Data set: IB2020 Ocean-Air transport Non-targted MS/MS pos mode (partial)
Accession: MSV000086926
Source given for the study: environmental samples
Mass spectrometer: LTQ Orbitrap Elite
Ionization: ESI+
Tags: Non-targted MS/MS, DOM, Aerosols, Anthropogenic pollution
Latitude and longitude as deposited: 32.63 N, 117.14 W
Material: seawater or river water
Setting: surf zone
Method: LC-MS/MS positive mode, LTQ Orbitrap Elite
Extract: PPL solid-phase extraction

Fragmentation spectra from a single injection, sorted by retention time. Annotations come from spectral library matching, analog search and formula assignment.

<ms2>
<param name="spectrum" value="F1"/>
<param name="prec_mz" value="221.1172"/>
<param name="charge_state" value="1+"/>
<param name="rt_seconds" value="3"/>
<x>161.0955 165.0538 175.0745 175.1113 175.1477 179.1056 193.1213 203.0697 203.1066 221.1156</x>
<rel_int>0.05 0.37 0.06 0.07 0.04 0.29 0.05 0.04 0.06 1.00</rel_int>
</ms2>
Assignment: Composition C13H17O3+; not identified further. Estimated probability 1.00.
Peak formulas, by exact mass: 161.0955: C11H13O+ (C2H4O2 lost) | 165.0538: C9H9O3+ (C4H8 lost) | 175.0745: C11H11O2+ (C2H6O lost) | 175.1113: C12H15O+ (CH2O2 lost) | 179.1056: C11H15O2+ (C2H2O lost) | 193.1213: C12H17O2+ (CO lost) | 203.1066: C13H15O2+ (H2O lost) | 221.1156: C13H17O3+ precursor

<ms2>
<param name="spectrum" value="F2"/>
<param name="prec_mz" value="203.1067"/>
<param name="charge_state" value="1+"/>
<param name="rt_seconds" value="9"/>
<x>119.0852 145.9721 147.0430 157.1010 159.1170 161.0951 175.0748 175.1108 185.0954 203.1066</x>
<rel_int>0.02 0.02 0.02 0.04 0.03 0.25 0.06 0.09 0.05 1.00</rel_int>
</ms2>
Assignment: Composition C13H15O2+; not identified further. Estimated probability 1.00.
Peak formulas, by exact mass: 119.0852: C9H11+ (C4H4O2 lost) | 147.0430: C9H7O2+ (C4H8 lost) | 157.1010: C12H13+ (CH2O2 lost) | 159.1170: C12H15+ (CO2 lost) | 161.0951: C11H13O+ (C2H2O lost) | 175.0748: C11H11O2+ (C2H4 lost) | 175.1108: C12H15O+ (CO lost) | 185.0954: C13H13O+ (H2O lost) | 203.1066: C13H15O2+ precursor

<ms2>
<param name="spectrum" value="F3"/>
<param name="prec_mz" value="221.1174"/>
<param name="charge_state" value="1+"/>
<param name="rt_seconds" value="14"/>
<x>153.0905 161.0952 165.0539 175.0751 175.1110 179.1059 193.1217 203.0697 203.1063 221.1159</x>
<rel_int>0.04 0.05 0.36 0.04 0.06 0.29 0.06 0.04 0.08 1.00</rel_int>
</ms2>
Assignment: Composition C13H17O3+; not identified further. Estimated probability 1.00.
Peak formulas, by exact mass: 153.0905: C9H13O2+ (C4H4O lost) | 161.0952: C11H13O+ (C2H4O2 lost) | 165.0539: C9H9O3+ (C4H8 lost) | 175.0751: C11H11O2+ (C2H6O lost) | 175.1110: C12H15O+ (CH2O2 lost) | 179.1059: C11H15O2+ (C2H2O lost) | 193.1217: C12H17O2+ (CO lost) | 203.1063: C13H15O2+ (H2O lost) | 221.1159: C13H17O3+ precursor

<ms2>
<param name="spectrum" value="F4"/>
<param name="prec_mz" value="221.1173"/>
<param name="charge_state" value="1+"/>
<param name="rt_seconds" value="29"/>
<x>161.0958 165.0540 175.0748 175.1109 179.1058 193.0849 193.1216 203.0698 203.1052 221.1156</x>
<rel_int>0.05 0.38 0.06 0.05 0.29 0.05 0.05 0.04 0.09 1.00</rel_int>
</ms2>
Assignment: Composition C13H17O3+; not identified further. Estimated probability 1.00.
Peak formulas, by exact mass: 161.0958: C11H13O+ (C2H4O2 lost) | 165.0540: C9H9O3+ (C4H8 lost) | 175.0748: C11H11O2+ (C2H6O lost) | 175.1109: C12H15O+ (CH2O2 lost) | 179.1058: C11H15O2+ (C2H2O lost) | 193.0849: C11H13O3+ (C2H4 lost) | 193.1216: C12H17O2+ (CO lost) | 203.1052: C13H15O2+ (H2O lost) | 221.1156: C13H17O3+ precursor

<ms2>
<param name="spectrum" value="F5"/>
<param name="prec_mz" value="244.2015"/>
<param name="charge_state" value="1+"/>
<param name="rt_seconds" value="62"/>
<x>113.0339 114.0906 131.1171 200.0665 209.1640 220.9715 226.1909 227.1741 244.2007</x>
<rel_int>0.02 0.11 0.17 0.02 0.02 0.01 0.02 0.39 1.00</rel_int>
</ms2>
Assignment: Likely formula C12H25N3O2 ([M+H]+, ion C12H26N3O2+). Estimated probability 0.93.
Peak formulas, by exact mass: 113.0339: C4H5N2O2+ (C8H21N lost) | 114.0906: C6H12NO+ (C6H14N2O lost) | 131.1171: C6H15N2O+ (C6H11NO lost) | 209.1640: C12H21N2O+ (H2O + NH3 lost) | 226.1909: C12H24N3O+ (H2O lost) | 227.1741: C12H23N2O2+ (NH3 lost) | 244.2007: C12H26N3O2+ precursor
Candidates for C12H25N3O2 [M+H]+, with the chance of each: 6-amino-N-(6-amino-6-oxohexyl)hexanamide, NCCCCCC(=O)NCCCCCC(N)=O (in silico) 0.18 | something else 0.82

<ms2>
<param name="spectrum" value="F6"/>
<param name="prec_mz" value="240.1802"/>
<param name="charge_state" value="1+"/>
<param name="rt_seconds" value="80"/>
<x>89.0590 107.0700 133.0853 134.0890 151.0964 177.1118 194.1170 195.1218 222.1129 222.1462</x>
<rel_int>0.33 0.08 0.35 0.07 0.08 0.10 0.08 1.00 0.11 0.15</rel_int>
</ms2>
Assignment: Likely formula C10H22O5 ([M+NH4]+, ion C10H26NO5+). Estimated probability 0.91.
Peak formulas, by exact mass: 89.0590: C4H9O2+ (C6H17NO3 lost) | 107.0700: C4H11O3+ (C6H15NO2 lost) | 151.0964: C6H15O4+ (C4H11NO lost) | 177.1118: C8H17O4+ (C2H9NO lost) | 195.1218: C8H19O5+ (C2H7N lost)
Candidates for C10H22O5 [M+NH4]+, with the chance of each: 3,6,9,12-Tetraoxatetradecan-1-ol, CCOCCOCCOCCOCCO 0.43 | something else 0.57

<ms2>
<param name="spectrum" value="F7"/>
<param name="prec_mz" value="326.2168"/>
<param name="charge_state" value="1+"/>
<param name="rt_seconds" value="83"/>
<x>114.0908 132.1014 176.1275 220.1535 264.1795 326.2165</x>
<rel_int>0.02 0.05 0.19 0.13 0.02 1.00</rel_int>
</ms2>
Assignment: Likely formula C14H31NO7 ([M+H]+, ion C14H32NO7+). Estimated probability 0.96.
Peak formulas, by exact mass: 114.0908: C6H12NO+ | 132.1014: C6H14NO2+ (C8H18O5 lost) | 176.1275: C8H18NO3+ (C6H14O4 lost) | 220.1535: C10H22NO4+ (C4H10O3 lost) | 264.1795: C12H26NO5+ (C2H6O2 lost) | 326.2165: C14H32NO7+ precursor
Candidates for C14H31NO7 [M+H]+, with the chance of each: OCCOCCOCCNCCOCCOCCOCCO 0.41 | OCCOCCOCCN(CCOCCO)CCOCCO 0.21 | 2-[bis[2-[2-(2-hydroxyethoxy)ethoxy]ethyl]amino]ethanol, OCCOCCOCCN(CCO)CCOCCOCCO 0.12 | OCCOCCNCCOCCOCCOCCOCCO 0.04 | OCCOCCOCCOCCN(CCO)CCOCCO 0.04 | something else 0.18

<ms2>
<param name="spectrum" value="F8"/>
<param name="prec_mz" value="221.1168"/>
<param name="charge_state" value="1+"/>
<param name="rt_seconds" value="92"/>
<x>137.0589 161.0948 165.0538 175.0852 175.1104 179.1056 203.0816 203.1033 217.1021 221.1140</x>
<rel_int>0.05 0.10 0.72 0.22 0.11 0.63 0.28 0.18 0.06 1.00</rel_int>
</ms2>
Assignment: Composition C13H17O3+; not identified further. May be an in-source fragment. Estimated probability 1.00.
Peak formulas, by exact mass: 137.0589: C8H9O2+ (C5H8O lost) | 161.0948: C11H13O+ (C2H4O2 lost) | 165.0538: C9H9O3+ (C4H8 lost) | 175.1104: C12H15O+ (CH2O2 lost) | 179.1056: C11H15O2+ (C2H2O lost) | 221.1140: C13H17O3+ precursor

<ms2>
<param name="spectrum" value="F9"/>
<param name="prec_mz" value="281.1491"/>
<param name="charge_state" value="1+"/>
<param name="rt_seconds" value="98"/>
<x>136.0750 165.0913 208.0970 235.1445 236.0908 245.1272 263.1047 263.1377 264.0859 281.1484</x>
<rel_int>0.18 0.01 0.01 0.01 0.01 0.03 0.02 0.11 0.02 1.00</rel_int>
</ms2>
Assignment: Likely formula C14H20N2O4 ([M+H]+, ion C14H21N2O4+). Class: Carboxylic acids and derivatives. Estimated probability 0.78.
Peak formulas, by exact mass: 136.0750: C8H10NO+ (C6H11NO3 lost) | 236.0908: C12H14NO4+ (C2H7N lost) | 245.1272: C14H17N2O2+ (2 H2O lost) | 263.1377: C14H19N2O3+ (H2O lost) | 281.1484: C14H21N2O4+ precursor
Candidates for C14H20N2O4 [M+H]+, with the chance of each: 2-(5-aminopentanoylamino)-3-(4-hydroxyphenyl)propanoic acid, NCCCCC(=O)NC(Cc1ccc(O)cc1)C(=O)O 0.05 | Tyrosyl-Valine, CC(C)C(NC(=O)C(N)Cc1ccc(O)cc1)C(=O)O 0.05 | something else 0.90

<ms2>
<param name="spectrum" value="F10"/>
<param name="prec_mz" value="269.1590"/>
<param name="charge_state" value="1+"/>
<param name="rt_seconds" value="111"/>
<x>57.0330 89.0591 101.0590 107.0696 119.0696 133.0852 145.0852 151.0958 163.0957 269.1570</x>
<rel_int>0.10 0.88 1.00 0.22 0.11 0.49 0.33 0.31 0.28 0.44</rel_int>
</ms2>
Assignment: Likely formula C11H24O7 ([M+H]+, ion C11H25O7+). Estimated probability 0.99.
Peak formulas, by exact mass: 57.0330: C3H5O+ | 89.0591: C4H9O2+ (C7H16O5 lost) | 101.0590: C5H9O2+ (C6H16O5 lost) | 107.0696: C4H11O3+ (C7H14O4 lost) | 119.0696: C5H11O3+ (C6H14O4 lost) | 133.0852: C6H13O3+ (C5H12O4 lost) | 145.0852: C7H13O3+ (C4H12O4 lost) | 151.0958: C6H15O4+ (C5H10O3 lost) | 163.0957: C7H15O4+ (C4H10O3 lost) | 269.1570: C11H25O7+ precursor
Candidates for C11H24O7 [M+H]+, with the chance of each: 1,3-bis[2-(2-hydroxyethoxy)ethoxy]propan-2-ol, OCCOCCOCC(O)COCCOCCO 0.15 | OCCOCCOCCOCC(O)COCCO (in silico) 0.08 | OCCOCCOCCOCCOCC(O)CO 0.08 | 2-[2-[1,3-bis(2-hydroxyethoxy)propan-2-yloxy]ethoxy]ethanol, OCCOCCOC(COCCO)COCCO 0.04 | something else 0.65

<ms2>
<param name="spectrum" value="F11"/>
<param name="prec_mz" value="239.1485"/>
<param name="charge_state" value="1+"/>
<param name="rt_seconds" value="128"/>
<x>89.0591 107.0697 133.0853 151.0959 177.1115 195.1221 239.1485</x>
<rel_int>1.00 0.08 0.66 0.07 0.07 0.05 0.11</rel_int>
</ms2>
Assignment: Composition C10H23O6+; not identified further. Estimated probability 1.00.
Peak formulas, by exact mass: 89.0591: C4H9O2+ (C6H14O4 lost) | 107.0697: C4H11O3+ (C6H12O3 lost) | 133.0853: C6H13O3+ (C4H10O3 lost) | 151.0959: C6H15O4+ (C4H8O2 lost) | 177.1115: C8H17O4+ (C2H6O2 lost) | 195.1221: C8H19O5+ (C2H4O lost) | 239.1485: C10H23O6+ precursor

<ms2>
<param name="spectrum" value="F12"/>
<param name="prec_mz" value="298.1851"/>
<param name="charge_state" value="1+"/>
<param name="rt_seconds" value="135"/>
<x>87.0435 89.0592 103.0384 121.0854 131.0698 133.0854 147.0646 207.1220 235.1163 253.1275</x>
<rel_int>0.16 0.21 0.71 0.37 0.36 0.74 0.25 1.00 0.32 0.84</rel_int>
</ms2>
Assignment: Likely formula C12H24O7 ([M+NH4]+, ion C12H28NO7+). Class: Carboxylic acids and derivatives. Estimated probability 0.96.
Peak formulas, by exact mass: 87.0435: C4H7O2+ | 89.0592: C4H9O2+ | 103.0384: C4H7O3+ (C8H21NO4 lost) | 121.0854: C5H13O3+ (C7H15NO4 lost) | 131.0698: C6H11O3+ (C6H17NO4 lost) | 133.0854: C6H13O3+ (C6H15NO4 lost) | 147.0646: C6H11O4+ (C6H17NO3 lost) | 207.1220: C9H19O5+ (C3H9NO2 lost) | 235.1163: C10H19O6+ (C2H9NO lost) | 253.1275: C10H21O7+ (C2H7N lost)
Candidates for C12H24O7 [M+NH4]+, with the chance of each: CCOC(=O)COCCOCCOCCOCCO 0.48 | something else 0.52

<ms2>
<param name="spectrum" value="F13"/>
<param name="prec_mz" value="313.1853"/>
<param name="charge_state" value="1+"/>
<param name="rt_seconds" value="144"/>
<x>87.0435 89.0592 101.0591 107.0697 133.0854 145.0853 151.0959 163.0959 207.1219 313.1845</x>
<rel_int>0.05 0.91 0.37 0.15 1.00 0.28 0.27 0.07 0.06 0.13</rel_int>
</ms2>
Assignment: Likely formula C13H28O8 ([M+H]+, ion C13H29O8+). Class: Glycerolipids. Estimated probability 0.97.
Peak formulas, by exact mass: 87.0435: C4H7O2+ | 89.0592: C4H9O2+ | 101.0591: C5H9O2+ | 107.0697: C4H11O3+ | 133.0854: C6H13O3+ (C7H16O5 lost) | 145.0853: C7H13O3+ (C6H16O5 lost) | 151.0959: C6H15O4+ (C7H14O4 lost) | 163.0959: C7H15O4+ (C6H14O4 lost) | 207.1219: C9H19O5+ (C4H10O3 lost) | 313.1845: C13H29O8+ precursor
Candidates for C13H28O8 [M+H]+, with the chance of each: OCCOCCOCCOCC(O)COCCOCCO (in silico) 0.13 | OCCOCCOCCOCC(CO)OCCOCCO 0.08 | OCCOCCOCC(COCCO)OCCOCCO 0.04 | pentaerythritol ethoxylate (3/4 EO/OH), OCCOCC(COCCO)(COCCO)COCCO 0.03 | something else 0.72

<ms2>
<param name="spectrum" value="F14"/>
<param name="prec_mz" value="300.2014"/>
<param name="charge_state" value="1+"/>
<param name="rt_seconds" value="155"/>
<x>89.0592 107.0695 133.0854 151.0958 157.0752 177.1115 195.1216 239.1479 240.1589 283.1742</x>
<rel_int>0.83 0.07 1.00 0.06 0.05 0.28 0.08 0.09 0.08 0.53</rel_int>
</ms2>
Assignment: Hexaethylene glycol, OCCOCCOCCOCCOCCOCCO; C12H26O7, [M+NH4]+. No standard was run. Class: Organooxygen compounds. Estimated probability 0.93.
Peak formulas, by exact mass: 89.0592: C4H9O2+ | 107.0695: C4H11O3+ (C8H19NO4 lost) | 133.0854: C6H13O3+ (C6H17NO4 lost) | 151.0958: C6H15O4+ (C6H15NO3 lost) | 195.1216: C8H19O5+ (C4H11NO2 lost) | 239.1479: C10H23O6+ (C2H7NO lost) | 283.1742: C12H27O7+ (NH3 lost)
Candidates for C12H26O7 [M+NH4]+, with the chance of each: Hexaethylene glycol, OCCOCCOCCOCCOCCOCCO 0.93 | something else 0.07

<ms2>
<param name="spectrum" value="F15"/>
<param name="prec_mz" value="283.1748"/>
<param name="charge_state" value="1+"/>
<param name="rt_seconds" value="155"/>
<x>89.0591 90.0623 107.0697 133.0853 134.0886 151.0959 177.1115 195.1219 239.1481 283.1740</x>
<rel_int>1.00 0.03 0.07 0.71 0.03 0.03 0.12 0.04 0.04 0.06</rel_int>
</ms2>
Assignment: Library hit: Hexaethylene glycol; C12H26O7; [M+H]+; OCCOCCOCCOCCOCCOCCO. Regioisomers cannot be ruled out by MS2. Co-elutes with F14, which gives this ion as a fragment: possibly formed in the source.
Peak formulas, by exact mass: 89.0591: C4H9O2+ (C8H18O5 lost) | 133.0853: C6H13O3+ (C6H14O4 lost) | 151.0959: C6H15O4+ (C6H12O3 lost) | 177.1115: C8H17O4+ (C4H10O3 lost) | 195.1219: C8H19O5+ (C4H8O2 lost) | 239.1481: C10H23O6+ (C2H4O lost) | 283.1740: C12H27O7+ precursor

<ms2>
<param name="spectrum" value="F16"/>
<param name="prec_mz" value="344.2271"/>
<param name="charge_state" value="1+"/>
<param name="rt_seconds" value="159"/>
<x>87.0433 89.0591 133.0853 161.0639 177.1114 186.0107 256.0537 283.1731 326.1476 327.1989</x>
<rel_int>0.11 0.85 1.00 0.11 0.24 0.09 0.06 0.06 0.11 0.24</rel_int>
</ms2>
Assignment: heptaethylene glycol, OCCOCCOCCOCCOCCOCCOCCO; C14H30O8, [M+NH4]+. No standard was run. Class: Organooxygen compounds. Estimated probability 0.92.
Peak formulas, by exact mass: 87.0433: C4H7O2+ | 89.0591: C4H9O2+ | 133.0853: C6H13O3+ | 177.1114: C8H17O4+ (C6H17NO4 lost) | 283.1731: C12H27O7+ (C2H7NO lost) | 327.1989: C14H31O8+ (NH3 lost)
Candidates for C14H30O8 [M+NH4]+, with the chance of each: heptaethylene glycol, OCCOCCOCCOCCOCCOCCOCCO 0.92 | something else 0.08

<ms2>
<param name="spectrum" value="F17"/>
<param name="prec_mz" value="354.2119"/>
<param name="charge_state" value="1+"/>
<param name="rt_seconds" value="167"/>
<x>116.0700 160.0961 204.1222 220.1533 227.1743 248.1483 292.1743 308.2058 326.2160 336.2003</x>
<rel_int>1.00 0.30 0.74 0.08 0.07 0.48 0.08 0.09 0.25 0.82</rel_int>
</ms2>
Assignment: Likely formula C15H31NO8 ([M+H]+, ion C15H32NO8+). Estimated probability 0.96.
Peak formulas, by exact mass: 116.0700: C5H10NO2+ | 160.0961: C7H14NO3+ (C8H18O5 lost) | 204.1222: C9H18NO4+ (C6H14O4 lost) | 220.1533: C10H22NO4+ (C5H10O4 lost) | 248.1483: C11H22NO5+ (C4H10O3 lost) | 292.1743: C13H26NO6+ (C2H6O2 lost) | 308.2058: C14H30NO6+ (CH2O2 lost) | 326.2160: C14H32NO7+ (CO lost) | 336.2003: C15H30NO7+ (H2O lost)

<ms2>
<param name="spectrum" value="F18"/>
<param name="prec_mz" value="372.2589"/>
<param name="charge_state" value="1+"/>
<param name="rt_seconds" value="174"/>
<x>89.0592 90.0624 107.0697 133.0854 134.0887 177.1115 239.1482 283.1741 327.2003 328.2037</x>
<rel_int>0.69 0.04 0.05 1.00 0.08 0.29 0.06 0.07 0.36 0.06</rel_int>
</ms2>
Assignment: Likely formula C16H34O8 ([M+NH4]+, ion C16H38NO8+). Class: Organooxygen compounds. Estimated probability 0.98.
Peak formulas, by exact mass: 89.0592: C4H9O2+ | 107.0697: C4H11O3+ | 133.0854: C6H13O3+ | 177.1115: C8H17O4+ (C8H21NO4 lost) | 239.1482: C10H23O6+ (C6H15NO2 lost) | 283.1741: C12H27O7+ (C4H11NO lost) | 327.2003: C14H31O8+ (C2H7N lost)
Candidates for C16H34O8 [M+NH4]+, with the chance of each: CCOCCOCCOCCOCCOCCOCCOCCO 0.30 | something else 0.70

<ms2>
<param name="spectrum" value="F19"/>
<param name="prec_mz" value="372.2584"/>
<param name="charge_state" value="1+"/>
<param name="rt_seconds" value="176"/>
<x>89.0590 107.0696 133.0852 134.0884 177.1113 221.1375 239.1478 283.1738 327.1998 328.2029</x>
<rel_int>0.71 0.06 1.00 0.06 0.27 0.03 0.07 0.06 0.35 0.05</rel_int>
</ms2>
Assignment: Likely formula C16H34O8 ([M+NH4]+, ion C16H38NO8+). Class: Organooxygen compounds. Estimated probability 0.98.
Peak formulas, by exact mass: 89.0590: C4H9O2+ | 107.0696: C4H11O3+ | 133.0852: C6H13O3+ | 177.1113: C8H17O4+ (C8H21NO4 lost) | 239.1478: C10H23O6+ (C6H15NO2 lost) | 283.1738: C12H27O7+ (C4H11NO lost) | 327.1998: C14H31O8+ (C2H7N lost)
Candidates for C16H34O8 [M+NH4]+, with the chance of each: CCOCCOCCOCCOCCOCCOCCOCCO 0.30 | something else 0.70

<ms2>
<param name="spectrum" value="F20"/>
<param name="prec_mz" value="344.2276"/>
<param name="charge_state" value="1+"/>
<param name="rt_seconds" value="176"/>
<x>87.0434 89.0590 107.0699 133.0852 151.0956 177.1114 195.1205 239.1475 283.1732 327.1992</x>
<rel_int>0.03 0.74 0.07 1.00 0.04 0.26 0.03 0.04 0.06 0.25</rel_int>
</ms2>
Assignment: heptaethylene glycol, OCCOCCOCCOCCOCCOCCOCCO; C14H30O8, [M+NH4]+. No standard was run. Class: Organooxygen compounds. Estimated probability 0.95.
Peak formulas, by exact mass: 89.0590: C4H9O2+ | 107.0699: C4H11O3+ | 133.0852: C6H13O3+ | 151.0956: C6H15O4+ (C8H19NO4 lost) | 177.1114: C8H17O4+ (C6H17NO4 lost) | 239.1475: C10H23O6+ (C4H11NO2 lost) | 283.1732: C12H27O7+ (C2H7NO lost) | 327.1992: C14H31O8+ (NH3 lost)
Candidates for C14H30O8 [M+NH4]+, with the chance of each: heptaethylene glycol, OCCOCCOCCOCCOCCOCCOCCO 0.95 | something else 0.05

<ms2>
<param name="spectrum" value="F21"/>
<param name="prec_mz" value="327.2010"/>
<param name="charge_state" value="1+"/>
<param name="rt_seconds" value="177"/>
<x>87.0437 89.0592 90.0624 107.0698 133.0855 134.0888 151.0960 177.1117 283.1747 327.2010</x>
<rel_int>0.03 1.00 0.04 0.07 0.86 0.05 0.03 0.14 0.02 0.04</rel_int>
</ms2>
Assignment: Composition C14H31O8+; not identified further. Class: Organooxygen compounds. Estimated probability 1.00.
Peak formulas, by exact mass: 89.0592: C4H9O2+ | 107.0698: C4H11O3+ | 133.0855: C6H13O3+ (C8H18O5 lost) | 177.1117: C8H17O4+ (C6H14O4 lost) | 327.2010: C14H31O8+ precursor

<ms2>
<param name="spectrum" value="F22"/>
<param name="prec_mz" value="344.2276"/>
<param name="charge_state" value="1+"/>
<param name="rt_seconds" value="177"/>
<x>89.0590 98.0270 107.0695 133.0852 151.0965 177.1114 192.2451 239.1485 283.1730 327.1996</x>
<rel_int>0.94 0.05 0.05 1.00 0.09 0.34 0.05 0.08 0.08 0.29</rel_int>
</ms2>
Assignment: heptaethylene glycol, OCCOCCOCCOCCOCCOCCOCCO; C14H30O8, [M+NH4]+. No standard was run. Estimated probability 0.94.
Peak formulas, by exact mass: 89.0590: C4H9O2+ | 107.0695: C4H11O3+ | 133.0852: C6H13O3+ | 151.0965: C6H15O4+ (C8H19NO4 lost) | 177.1114: C8H17O4+ (C6H17NO4 lost) | 239.1485: C10H23O6+ (C4H11NO2 lost) | 283.1730: C12H27O7+ (C2H7NO lost) | 327.1996: C14H31O8+ (NH3 lost)
Candidates for C14H30O8 [M+NH4]+, with the chance of each: heptaethylene glycol, OCCOCCOCCOCCOCCOCCOCCO 0.94 | something else 0.06

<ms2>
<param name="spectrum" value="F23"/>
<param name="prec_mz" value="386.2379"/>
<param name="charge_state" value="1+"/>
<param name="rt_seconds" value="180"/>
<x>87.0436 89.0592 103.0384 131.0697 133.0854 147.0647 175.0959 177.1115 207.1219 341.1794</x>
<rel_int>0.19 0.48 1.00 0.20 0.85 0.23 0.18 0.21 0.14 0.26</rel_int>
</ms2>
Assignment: Likely formula C16H32O9 ([M+NH4]+, ion C16H36NO9+). Estimated probability 0.97.
Peak formulas, by exact mass: 87.0436: C4H7O2+ | 89.0592: C4H9O2+ | 103.0384: C4H7O3+ | 131.0697: C6H11O3+ | 133.0854: C6H13O3+ | 147.0647: C6H11O4+ | 175.0959: C8H15O4+ | 177.1115: C8H17O4+ | 207.1219: C9H19O5+ (C7H17NO4 lost) | 341.1794: C14H29O9+ (C2H7N lost)
Candidates for C16H32O9 [M+NH4]+, with the chance of each: CCOC(=O)COCCOCCOCCOCCOCCOCCO 0.14 | something else 0.86

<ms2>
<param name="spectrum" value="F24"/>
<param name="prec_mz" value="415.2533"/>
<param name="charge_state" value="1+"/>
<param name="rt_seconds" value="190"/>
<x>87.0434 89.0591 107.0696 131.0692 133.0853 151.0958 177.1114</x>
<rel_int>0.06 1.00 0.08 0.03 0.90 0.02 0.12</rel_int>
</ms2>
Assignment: Level 3: C18H38O10 | [M+H]+ | Nonaethylene glycol or isomer | OCCOCCOCCOCCOCCOCCOCCOCCOCCO.
Peak formulas, by exact mass: 87.0434: C4H7O2+ | 89.0591: C4H9O2+ | 107.0696: C4H11O3+ | 131.0692: C6H11O3+ | 133.0853: C6H13O3+ | 177.1114: C8H17O4+

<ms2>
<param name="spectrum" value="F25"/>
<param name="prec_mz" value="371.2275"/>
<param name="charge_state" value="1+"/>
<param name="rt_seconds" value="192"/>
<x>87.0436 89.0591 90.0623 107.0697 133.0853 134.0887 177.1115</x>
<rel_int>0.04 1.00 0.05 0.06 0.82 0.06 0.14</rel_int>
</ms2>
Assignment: Composition C16H35O9+; not identified further. Estimated probability 0.99.
Peak formulas, by exact mass: 89.0591: C4H9O2+ | 107.0697: C4H11O3+ | 133.0853: C6H13O3+ | 177.1115: C8H17O4+ (C8H18O5 lost)

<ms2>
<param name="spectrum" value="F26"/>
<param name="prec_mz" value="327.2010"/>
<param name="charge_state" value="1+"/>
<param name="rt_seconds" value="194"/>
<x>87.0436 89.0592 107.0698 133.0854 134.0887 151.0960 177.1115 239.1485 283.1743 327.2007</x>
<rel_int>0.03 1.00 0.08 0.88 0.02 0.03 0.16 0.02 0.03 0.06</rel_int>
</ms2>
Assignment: [M+H]+ of C14H30O8: heptaethylene glycol, OCCOCCOCCOCCOCCOCCOCCO, or an isomer much like it. Class: Organooxygen compounds. Estimated probability 0.94.
Peak formulas, by exact mass: 89.0592: C4H9O2+ | 107.0698: C4H11O3+ | 133.0854: C6H13O3+ (C8H18O5 lost) | 177.1115: C8H17O4+ (C6H14O4 lost) | 327.2007: C14H31O8+ precursor
Candidates for C14H30O8 [M+H]+, with the chance of each: heptaethylene glycol, OCCOCCOCCOCCOCCOCCOCCO 0.49 | something else 0.51

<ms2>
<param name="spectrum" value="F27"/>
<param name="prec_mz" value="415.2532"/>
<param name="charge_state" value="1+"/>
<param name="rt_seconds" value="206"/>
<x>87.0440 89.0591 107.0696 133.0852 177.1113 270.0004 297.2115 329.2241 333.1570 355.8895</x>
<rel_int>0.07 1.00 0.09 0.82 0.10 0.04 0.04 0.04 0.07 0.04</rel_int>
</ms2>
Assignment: [M+H]+ of C18H38O10: Nonaethylene glycol, OCCOCCOCCOCCOCCOCCOCCOCCOCCO, or an isomer much like it. Estimated probability 0.92.
Peak formulas, by exact mass: 87.0440: C4H7O2+ | 89.0591: C4H9O2+ | 107.0696: C4H11O3+ | 133.0852: C6H13O3+ | 177.1113: C8H17O4+
Candidates for C18H38O10 [M+H]+, with the chance of each: Nonaethylene glycol, OCCOCCOCCOCCOCCOCCOCCOCCOCCO 0.45 | something else 0.55

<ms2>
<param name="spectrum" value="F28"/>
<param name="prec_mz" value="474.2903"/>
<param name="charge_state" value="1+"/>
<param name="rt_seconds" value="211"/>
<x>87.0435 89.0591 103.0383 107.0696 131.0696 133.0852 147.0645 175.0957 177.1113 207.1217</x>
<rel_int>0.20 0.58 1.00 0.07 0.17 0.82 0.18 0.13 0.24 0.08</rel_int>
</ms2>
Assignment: Likely formula C20H40O11 ([M+NH4]+, ion C20H44NO11+). Estimated probability 0.98.
Peak formulas, by exact mass: 87.0435: C4H7O2+ | 89.0591: C4H9O2+ | 103.0383: C4H7O3+ | 107.0696: C4H11O3+ | 131.0696: C6H11O3+ | 133.0852: C6H13O3+ | 147.0645: C6H11O4+ | 175.0957: C8H15O4+ | 177.1113: C8H17O4+ | 207.1217: C9H19O5+
Candidates for C20H40O11 [M+NH4]+, with the chance of each: CCOC(=O)COCCOCCOCCOCCOCCOCCOCCOCCO (in silico) 0.19 | something else 0.81

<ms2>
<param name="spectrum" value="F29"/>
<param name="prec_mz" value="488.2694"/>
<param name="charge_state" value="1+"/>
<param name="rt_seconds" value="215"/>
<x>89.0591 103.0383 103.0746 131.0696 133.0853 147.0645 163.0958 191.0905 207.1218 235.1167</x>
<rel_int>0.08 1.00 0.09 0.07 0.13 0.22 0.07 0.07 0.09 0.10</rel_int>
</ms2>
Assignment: Likely formula C20H38O12 ([M+NH4]+, ion C20H42NO12+). Estimated probability 0.90.
Peak formulas, by exact mass: 89.0591: C4H9O2+ | 103.0383: C4H7O3+ | 103.0746: C5H11O2+ | 131.0696: C6H11O3+ | 133.0853: C6H13O3+ | 147.0645: C6H11O4+ | 163.0958: C7H15O4+ | 191.0905: C8H15O5+ | 207.1218: C9H19O5+ | 235.1167: C10H19O6+
Candidates for C20H38O12 [M+NH4]+, with the chance of each: CCOC(=O)COCCOCCOCCOCCOCCOCCOCCOCC(=O)O (in silico) 0.15 | COC(=O)CCOCCOCCOCCOCCOCCOCCOCCOCC(=O)O 0.13 | COC(=O)COCCOCCOCCOCCOCCOCCOCCOCC(=O)OC 0.04 | CC(=O)OCCOCCOCCOCCOCCOCCOCCOCCOCC(=O)O 0.03 | something else 0.65

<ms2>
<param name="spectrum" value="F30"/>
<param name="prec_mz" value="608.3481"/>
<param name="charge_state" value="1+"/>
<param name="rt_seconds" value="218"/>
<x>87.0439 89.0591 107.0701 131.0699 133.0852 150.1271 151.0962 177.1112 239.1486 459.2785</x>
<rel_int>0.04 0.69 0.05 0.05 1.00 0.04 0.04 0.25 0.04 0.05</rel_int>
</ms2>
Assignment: Likely formula C25H50O15 ([M+NH4]+, ion C25H54NO15+). Estimated probability 0.92.
Peak formulas, by exact mass: 89.0591: C4H9O2+ | 107.0701: C4H11O3+ | 131.0699: C6H11O3+ | 133.0852: C6H13O3+ | 150.1271: C10H16N+ | 177.1112: C8H17O4+ | 239.1486: C10H23O6+ | 459.2785: C20H43O11+ (C5H11NO4 lost)
Candidates for C25H50O15 [M+NH4]+, with the chance of each: OCCOCCOCCOCCOCCOCCOCCOCCOCCOCCOC1OCC(O)C(O)C1O (in silico) 0.13 | OCCOCCOCCOCCOCCOCCOCCOCCOCCOCCOC1OC(CO)C(O)C1O (in silico) 0.06 | O=C(O)OCCOCCOCCOCCOCCOCCOCCOCCOCCOCCOCCOCCO 0.04 | something else 0.77

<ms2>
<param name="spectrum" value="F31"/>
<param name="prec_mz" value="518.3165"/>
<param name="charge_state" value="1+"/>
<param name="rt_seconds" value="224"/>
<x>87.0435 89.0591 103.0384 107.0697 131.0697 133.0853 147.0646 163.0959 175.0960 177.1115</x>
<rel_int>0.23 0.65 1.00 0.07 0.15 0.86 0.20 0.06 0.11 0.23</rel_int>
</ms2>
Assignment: Likely formula C22H44O12 ([M+NH4]+, ion C22H48NO12+). Estimated probability 0.93.
Peak formulas, by exact mass: 87.0435: C4H7O2+ | 89.0591: C4H9O2+ | 103.0384: C4H7O3+ | 107.0697: C4H11O3+ | 131.0697: C6H11O3+ | 133.0853: C6H13O3+ | 147.0646: C6H11O4+ | 163.0959: C7H15O4+ | 175.0960: C8H15O4+ | 177.1115: C8H17O4+
Candidates for C22H44O12 [M+NH4]+, with the chance of each: CCOC(=O)COCCOCCOCCOCCOCCOCCOCCOCCOCCO (in silico) 0.20 | COC(=O)CCOCCOCCOCCOCCOCCOCCOCCOCCOCCO 0.03 | something else 0.77

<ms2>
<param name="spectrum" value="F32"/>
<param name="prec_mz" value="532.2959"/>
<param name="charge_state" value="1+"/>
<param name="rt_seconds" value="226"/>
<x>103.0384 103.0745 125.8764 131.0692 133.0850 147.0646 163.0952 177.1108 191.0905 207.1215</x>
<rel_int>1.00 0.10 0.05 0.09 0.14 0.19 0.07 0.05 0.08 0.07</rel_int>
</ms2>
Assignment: Likely formula C22H42O13 ([M+NH4]+, ion C22H46NO13+). Estimated probability 0.94.
Peak formulas, by exact mass: 103.0384: C4H7O3+ | 103.0745: C5H11O2+ | 131.0692: C6H11O3+ | 133.0850: C6H13O3+ | 147.0646: C6H11O4+ | 163.0952: C7H15O4+ | 177.1108: C8H17O4+ | 191.0905: C8H15O5+ | 207.1215: C9H19O5+
Candidates for C22H42O13 [M+NH4]+, with the chance of each: COC(=O)CCOCCOCCOCCOCCOCCOCCOCCOCCOCC(=O)O 0.21 | O=CCOCCOCCOCCOCCOCCOCCOCCOCCOCCOCC(=O)O 0.18 | COC(=O)COCCOCCOCCOCCOCCOCCOCCOCCOCC(=O)OC 0.06 | CC(=O)OCCOCCOCCOCCOCCOCCOCCOCCOCCOCC(=O)O 0.06 | something else 0.49

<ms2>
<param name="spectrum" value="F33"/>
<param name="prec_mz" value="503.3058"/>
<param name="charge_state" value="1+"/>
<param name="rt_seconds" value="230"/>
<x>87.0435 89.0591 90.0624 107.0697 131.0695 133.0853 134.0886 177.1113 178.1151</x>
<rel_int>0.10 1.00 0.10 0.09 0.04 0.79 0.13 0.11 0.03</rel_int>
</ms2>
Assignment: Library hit: undecaethylene glycol; C22H46O12; [M+H]+; OCCOCCOCCOCCOCCOCCOCCOCCOCCOCCOCCO. Stereochemistry is not determined.
Peak formulas, by exact mass: 87.0435: C4H7O2+ | 89.0591: C4H9O2+ | 107.0697: C4H11O3+ | 131.0695: C6H11O3+ | 133.0853: C6H13O3+ | 177.1113: C8H17O4+

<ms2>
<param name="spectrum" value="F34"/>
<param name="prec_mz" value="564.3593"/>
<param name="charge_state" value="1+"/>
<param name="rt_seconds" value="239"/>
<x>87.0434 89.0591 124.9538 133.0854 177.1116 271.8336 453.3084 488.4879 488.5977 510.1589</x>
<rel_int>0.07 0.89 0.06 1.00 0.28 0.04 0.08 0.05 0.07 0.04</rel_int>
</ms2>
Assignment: dodecaethylene glycol, OCCOCCOCCOCCOCCOCCOCCOCCOCCOCCOCCOCCO; C24H50O13, [M+NH4]+. No standard was run. Estimated probability 0.94.
Peak formulas, by exact mass: 87.0434: C4H7O2+ | 89.0591: C4H9O2+ | 133.0854: C6H13O3+ | 177.1116: C8H17O4+
Candidates for C24H50O13 [M+NH4]+, with the chance of each: dodecaethylene glycol, OCCOCCOCCOCCOCCOCCOCCOCCOCCOCCOCCOCCO 0.94 | something else 0.06

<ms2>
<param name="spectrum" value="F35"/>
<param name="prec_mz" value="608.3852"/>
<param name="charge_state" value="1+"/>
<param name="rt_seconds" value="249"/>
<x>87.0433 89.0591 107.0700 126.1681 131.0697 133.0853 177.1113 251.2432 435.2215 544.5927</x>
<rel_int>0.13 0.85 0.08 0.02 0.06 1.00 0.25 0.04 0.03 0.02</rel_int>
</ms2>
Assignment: HO-PEG13-OH, OCCOCCOCCOCCOCCOCCOCCOCCOCCOCCOCCOCCOCCO; C26H54O14, [M+NH4]+. No standard was run. Estimated probability 0.95.
Peak formulas, by exact mass: 87.0433: C4H7O2+ | 89.0591: C4H9O2+ | 107.0700: C4H11O3+ | 131.0697: C6H11O3+ | 133.0853: C6H13O3+ | 177.1113: C8H17O4+
Candidates for C26H54O14 [M+NH4]+, with the chance of each: HO-PEG13-OH, OCCOCCOCCOCCOCCOCCOCCOCCOCCOCCOCCOCCOCCO 0.95 | something else 0.05

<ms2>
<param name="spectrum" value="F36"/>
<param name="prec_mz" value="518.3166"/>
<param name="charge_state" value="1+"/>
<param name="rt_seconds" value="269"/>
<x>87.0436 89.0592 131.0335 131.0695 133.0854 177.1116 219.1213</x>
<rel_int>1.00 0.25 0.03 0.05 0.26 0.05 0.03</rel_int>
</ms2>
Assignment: Likely formula C22H44O12 ([M+NH4]+, ion C22H48NO12+). Estimated probability 1.00.
Peak formulas, by exact mass: 87.0436: C4H7O2+ | 89.0592: C4H9O2+ | 131.0695: C6H11O3+ | 133.0854: C6H13O3+ | 177.1116: C8H17O4+
Candidates for C22H44O12 [M+NH4]+, with the chance of each: CC(=O)OCCOCCOCCOCCOCCOCCOCCOCCOCCOCCO (in silico) 0.21 | COC(=O)CCOCCOCCOCCOCCOCCOCCOCCOCCOCCO 0.03 | something else 0.76

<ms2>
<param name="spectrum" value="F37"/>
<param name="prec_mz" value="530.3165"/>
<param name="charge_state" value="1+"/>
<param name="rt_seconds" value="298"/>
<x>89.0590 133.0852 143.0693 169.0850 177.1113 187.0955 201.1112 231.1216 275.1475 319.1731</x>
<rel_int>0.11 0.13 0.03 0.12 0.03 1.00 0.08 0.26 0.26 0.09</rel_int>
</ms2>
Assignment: Likely formula C23H44O12 ([M+NH4]+, ion C23H48NO12+). Estimated probability 0.97.
Peak formulas, by exact mass: 89.0590: C4H9O2+ | 133.0852: C6H13O3+ | 169.0850: C9H13O3+ | 187.0955: C9H15O4+ | 201.1112: C10H17O4+ | 231.1216: C11H19O5+ | 275.1475: C13H23O6+
Candidates for C23H44O12 [M+NH4]+, with the chance of each: O=C(O)CCCCCC(=O)OCCOCCOCCOCCOCCOCCOCCOCCO (in silico) 0.16 | something else 0.84

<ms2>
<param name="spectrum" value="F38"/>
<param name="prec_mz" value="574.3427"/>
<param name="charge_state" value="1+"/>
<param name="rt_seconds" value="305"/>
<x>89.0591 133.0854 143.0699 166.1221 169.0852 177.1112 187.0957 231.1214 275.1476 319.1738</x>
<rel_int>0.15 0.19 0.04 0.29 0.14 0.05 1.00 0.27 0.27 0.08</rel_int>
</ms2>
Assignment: Composition C25H52NO13+; not identified further. Estimated probability 0.98.
Peak formulas, by exact mass: 89.0591: C4H9O2+ | 133.0854: C6H13O3+ | 143.0699: C7H11O3+ | 166.1221: C10H16NO+ | 169.0852: C9H13O3+ | 177.1112: C8H17O4+ | 187.0957: C9H15O4+ | 231.1214: C11H19O5+ | 275.1476: C13H23O6+
